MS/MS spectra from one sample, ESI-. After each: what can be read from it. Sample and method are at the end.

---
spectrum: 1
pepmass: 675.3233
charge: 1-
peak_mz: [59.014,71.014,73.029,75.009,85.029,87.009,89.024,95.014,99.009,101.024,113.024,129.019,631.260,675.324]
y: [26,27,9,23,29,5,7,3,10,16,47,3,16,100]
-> The ion is C32H51O15-. Estimated probability 0.95. Energy setting: 27.5.

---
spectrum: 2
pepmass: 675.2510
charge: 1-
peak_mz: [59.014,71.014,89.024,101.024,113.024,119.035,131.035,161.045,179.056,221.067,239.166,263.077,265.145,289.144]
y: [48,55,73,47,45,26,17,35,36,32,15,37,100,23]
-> C30H43O17-; most likely C30H44O17 as [M-H]-. No structure assigned. Estimated probability 0.97. Energy setting: 27.5.

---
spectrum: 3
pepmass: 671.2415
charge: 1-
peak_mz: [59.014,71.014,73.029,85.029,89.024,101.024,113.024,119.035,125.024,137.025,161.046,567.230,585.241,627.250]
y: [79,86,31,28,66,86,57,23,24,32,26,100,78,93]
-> Best ion formula, uncertain: C27H43O19-. Estimated probability 0.84. Energy setting: 27.5.

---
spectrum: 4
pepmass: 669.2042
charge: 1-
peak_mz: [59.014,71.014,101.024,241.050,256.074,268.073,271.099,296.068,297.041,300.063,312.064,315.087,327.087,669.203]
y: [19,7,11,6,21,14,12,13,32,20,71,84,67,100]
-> C30H37O17-; most likely C30H38O17 as [M-H]-. No structure assigned. Estimated probability 0.96. Energy setting: 27.5.

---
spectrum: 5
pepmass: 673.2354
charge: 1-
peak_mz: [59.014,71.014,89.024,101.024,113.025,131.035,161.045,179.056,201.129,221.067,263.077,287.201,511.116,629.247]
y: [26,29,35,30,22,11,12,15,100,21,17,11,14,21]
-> Best ion formula, uncertain: C30H41O17-. Estimated probability 0.89. Energy setting: 27.5.

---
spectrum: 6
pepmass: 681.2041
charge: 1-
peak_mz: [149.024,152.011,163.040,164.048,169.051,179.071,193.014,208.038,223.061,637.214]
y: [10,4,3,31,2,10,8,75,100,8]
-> C31H37O17-; most likely C31H38O17 as [M-H]-. No structure assigned. Estimated probability 0.98. Energy setting: 27.5.

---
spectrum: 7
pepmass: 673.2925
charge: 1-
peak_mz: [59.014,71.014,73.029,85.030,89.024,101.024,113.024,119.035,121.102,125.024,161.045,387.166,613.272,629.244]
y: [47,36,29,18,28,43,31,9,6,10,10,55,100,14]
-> The ion is C28H49O18-. Estimated probability 0.95. Energy setting: 27.5.

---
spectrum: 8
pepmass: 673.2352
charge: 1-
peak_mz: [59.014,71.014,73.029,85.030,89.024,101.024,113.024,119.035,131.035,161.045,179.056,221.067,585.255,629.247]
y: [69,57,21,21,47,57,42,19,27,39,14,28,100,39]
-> C30H41O17-; most likely C30H42O17 as [M-H]-. No structure assigned. Estimated probability 0.75. Energy setting: 27.5.

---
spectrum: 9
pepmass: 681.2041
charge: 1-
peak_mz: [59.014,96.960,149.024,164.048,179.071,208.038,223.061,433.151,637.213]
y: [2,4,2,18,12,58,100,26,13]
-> C31H37O17-; most likely C31H38O17 as [M-H]-. No structure assigned. Estimated probability 0.97. Energy setting: 27.5.

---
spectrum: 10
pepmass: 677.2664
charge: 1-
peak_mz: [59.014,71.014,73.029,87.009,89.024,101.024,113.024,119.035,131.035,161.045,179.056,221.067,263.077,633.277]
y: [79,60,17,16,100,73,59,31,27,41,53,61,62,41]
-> The ion is C30H45O17-. Estimated probability 0.99. Energy setting: 27.5.

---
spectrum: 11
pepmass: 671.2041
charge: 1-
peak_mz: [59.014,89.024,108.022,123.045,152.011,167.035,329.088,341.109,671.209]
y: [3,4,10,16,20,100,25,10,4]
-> The ion is best explained as C26H39O20-. Energy setting: 27.5.

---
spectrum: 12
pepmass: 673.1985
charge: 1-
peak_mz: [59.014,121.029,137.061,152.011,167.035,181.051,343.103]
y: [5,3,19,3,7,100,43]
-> The ion is C29H37O18-. Estimated probability 0.96. Energy setting: 27.5.

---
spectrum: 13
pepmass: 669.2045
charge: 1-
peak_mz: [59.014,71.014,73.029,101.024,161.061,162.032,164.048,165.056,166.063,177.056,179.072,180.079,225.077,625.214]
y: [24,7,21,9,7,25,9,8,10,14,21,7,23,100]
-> C30H37O17-; most likely C30H38O17 as [M-H]-. No structure assigned. Estimated probability 0.97. Energy setting: 27.5.

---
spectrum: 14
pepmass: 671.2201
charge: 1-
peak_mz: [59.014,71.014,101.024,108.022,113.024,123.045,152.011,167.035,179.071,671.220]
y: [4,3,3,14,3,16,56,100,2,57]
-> C30H39O17-; most likely C30H40O17 as [M-H]-. No structure assigned. Class: Tannins. Estimated probability 0.99. Energy setting: 27.5.

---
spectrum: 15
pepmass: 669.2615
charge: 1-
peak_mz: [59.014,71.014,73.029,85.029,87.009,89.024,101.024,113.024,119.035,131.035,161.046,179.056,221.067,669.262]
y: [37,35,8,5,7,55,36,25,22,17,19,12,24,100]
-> The ion is C28H45O18-. Estimated probability 1.00. Energy setting: 27.5.

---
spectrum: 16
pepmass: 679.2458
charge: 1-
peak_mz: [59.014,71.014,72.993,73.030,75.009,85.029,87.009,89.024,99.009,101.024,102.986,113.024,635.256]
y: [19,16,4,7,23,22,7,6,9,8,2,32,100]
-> Best ion formula, uncertain: C29H43O18-. Estimated probability 0.78. Energy setting: 27.5.

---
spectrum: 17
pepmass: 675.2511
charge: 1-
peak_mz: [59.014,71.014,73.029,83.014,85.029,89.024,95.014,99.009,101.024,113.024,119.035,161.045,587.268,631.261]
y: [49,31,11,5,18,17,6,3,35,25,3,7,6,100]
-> C30H43O17-; most likely C30H44O17 as [M-H]-. No structure assigned. Estimated probability 0.97. Energy setting: 27.5.

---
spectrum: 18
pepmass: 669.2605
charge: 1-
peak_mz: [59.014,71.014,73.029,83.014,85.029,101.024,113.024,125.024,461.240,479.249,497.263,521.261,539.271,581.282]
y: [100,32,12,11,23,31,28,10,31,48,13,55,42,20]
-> The ion is C28H45O18-. Estimated probability 0.95. Energy setting: 27.5.

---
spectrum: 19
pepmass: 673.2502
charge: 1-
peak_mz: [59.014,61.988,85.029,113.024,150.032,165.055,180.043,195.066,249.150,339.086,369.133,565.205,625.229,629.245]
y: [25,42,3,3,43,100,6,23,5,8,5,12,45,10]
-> The ion is C34H41O14-. Estimated probability 0.97. Energy setting: 27.5.

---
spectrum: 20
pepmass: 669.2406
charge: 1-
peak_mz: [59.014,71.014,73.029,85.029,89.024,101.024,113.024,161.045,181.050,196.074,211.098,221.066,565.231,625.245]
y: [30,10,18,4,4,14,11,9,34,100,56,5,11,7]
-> C31H41O16-; most likely C31H42O16 as [M-H]-. No structure assigned. Estimated probability 0.84. Energy setting: 27.5.

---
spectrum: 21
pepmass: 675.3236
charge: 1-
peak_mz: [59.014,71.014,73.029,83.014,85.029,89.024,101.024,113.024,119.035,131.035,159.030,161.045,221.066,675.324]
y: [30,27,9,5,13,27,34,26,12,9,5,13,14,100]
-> The ion is C32H51O15-. Estimated probability 0.95. Energy setting: 27.5.

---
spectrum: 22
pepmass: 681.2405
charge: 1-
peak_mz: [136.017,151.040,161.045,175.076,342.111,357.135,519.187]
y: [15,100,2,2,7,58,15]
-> C32H41O16-; most likely C32H42O16 as [M-H]-. No structure assigned. Class: Lignan glycosides. Estimated probability 0.99. Energy setting: 27.5.
Candidates for C32H42O16 [M-H]-, with the chance of each: Pinoresinol diglucoside, COc1cc(C2OCC3C(c4ccc(OC5OC(CO)C(O)C(O)C5O)c(OC)c4)OCC23)ccc1OC1OC(CO)C(O)C(O)C1O: 0.20; COc1cc(C2OCC3C(c4ccc(OC5OC(CO)C(O)C(O)C5OC5OC(CO)C(O)C(O)C5O)c(OC)c4)OCC23)ccc1O: 0.11; not listed: 0.69

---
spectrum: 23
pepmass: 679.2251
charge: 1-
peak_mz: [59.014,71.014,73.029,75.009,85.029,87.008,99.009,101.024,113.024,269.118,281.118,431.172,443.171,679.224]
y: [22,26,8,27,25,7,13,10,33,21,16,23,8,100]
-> C32H39O16-; most likely C32H40O16 as [M-H]-. No structure assigned. Estimated probability 0.92. Energy setting: 27.5.

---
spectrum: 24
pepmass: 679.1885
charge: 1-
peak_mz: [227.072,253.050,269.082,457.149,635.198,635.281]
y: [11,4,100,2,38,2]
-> C31H35O17-; most likely C31H36O17 as [M-H]-. No structure assigned. Estimated probability 0.97. Energy setting: 27.5.

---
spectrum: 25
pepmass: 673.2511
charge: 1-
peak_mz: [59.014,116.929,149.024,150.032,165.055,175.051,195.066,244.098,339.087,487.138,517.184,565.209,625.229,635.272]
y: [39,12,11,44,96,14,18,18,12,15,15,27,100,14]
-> The ion is C34H41O14-. Estimated probability 0.97. Energy setting: 27.5.

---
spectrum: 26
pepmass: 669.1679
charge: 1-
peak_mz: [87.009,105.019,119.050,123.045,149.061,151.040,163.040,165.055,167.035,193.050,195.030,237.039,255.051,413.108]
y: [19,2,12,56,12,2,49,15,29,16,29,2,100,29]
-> The ion is C29H33O18-. Estimated probability 0.99. Energy setting: 27.5.

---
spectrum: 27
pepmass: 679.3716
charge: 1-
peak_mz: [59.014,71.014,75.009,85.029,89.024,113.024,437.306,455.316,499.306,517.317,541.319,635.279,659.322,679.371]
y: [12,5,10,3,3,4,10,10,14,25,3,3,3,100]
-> Tentative: Suavissimoside R1 (C36H56O12, [M-H]-), CC1CCC2(C(=O)OC3OC(CO)C(O)C(O)C3O)CCC3(C)C(=CCC4C5(C)CC(O)C(O)C(C)(C(=O)O)C5CCC43C)C2C1(C)O, or a close isomer. Ambiguous: Glucopyranose, 1-O-[(2alpha,3beta,5xi,9xi,18xi)-2,3,19,24-tetrahydroxy-24,28-dioxoolean-12-en-28-yl]- (CC1(C)CCC2(C(=O)OC3OC(CO)C(O)C(O)C3O)CCC3(C)C(=CCC4C5(C)CC(O)C(O)C(C)(C(=O)O)C5CCC43C)C2C1O) fits too. Compound class: Lipids and lipid-like molecules / Prenol lipids. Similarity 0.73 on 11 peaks. Energy setting: 27.5.

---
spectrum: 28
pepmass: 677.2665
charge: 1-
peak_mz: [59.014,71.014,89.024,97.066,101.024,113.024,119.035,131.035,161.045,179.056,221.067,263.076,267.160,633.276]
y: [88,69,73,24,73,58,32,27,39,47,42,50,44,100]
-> C30H45O17-; most likely C30H46O17 as [M-H]-. No structure assigned. Estimated probability 0.94. Energy setting: 27.5.

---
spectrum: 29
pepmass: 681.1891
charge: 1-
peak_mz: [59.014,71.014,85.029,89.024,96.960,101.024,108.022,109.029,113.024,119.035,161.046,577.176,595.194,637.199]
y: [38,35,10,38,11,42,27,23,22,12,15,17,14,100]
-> C27H37O20-; most likely C27H38O20 as [M-H]-. No structure assigned. Estimated probability 0.98. Energy setting: 27.5.

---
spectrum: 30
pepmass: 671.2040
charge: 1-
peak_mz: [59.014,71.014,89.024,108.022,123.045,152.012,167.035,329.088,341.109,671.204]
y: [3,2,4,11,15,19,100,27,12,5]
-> The ion is best explained as C26H39O20-. Energy setting: 27.5.

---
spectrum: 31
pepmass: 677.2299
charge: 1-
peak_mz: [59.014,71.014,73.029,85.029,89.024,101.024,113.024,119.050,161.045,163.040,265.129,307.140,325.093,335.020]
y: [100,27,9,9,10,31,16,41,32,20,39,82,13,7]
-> The ion is C29H41O18-. Estimated probability 0.91. Energy setting: 27.5.

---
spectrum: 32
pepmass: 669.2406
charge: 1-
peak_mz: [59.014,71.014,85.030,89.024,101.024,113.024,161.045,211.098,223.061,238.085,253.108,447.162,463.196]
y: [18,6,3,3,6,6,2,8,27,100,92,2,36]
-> The ion is C31H41O16-. Estimated probability 0.93. Energy setting: 27.5.

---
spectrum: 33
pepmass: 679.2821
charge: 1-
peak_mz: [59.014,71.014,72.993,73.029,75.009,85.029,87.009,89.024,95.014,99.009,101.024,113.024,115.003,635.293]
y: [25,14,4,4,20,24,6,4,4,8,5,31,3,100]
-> Best ion formula, uncertain: C30H47O17-. Estimated probability 0.65. Energy setting: 27.5.

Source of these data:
Study organism: Selaginella moellendorffii
MS platform: Q Exactive
Data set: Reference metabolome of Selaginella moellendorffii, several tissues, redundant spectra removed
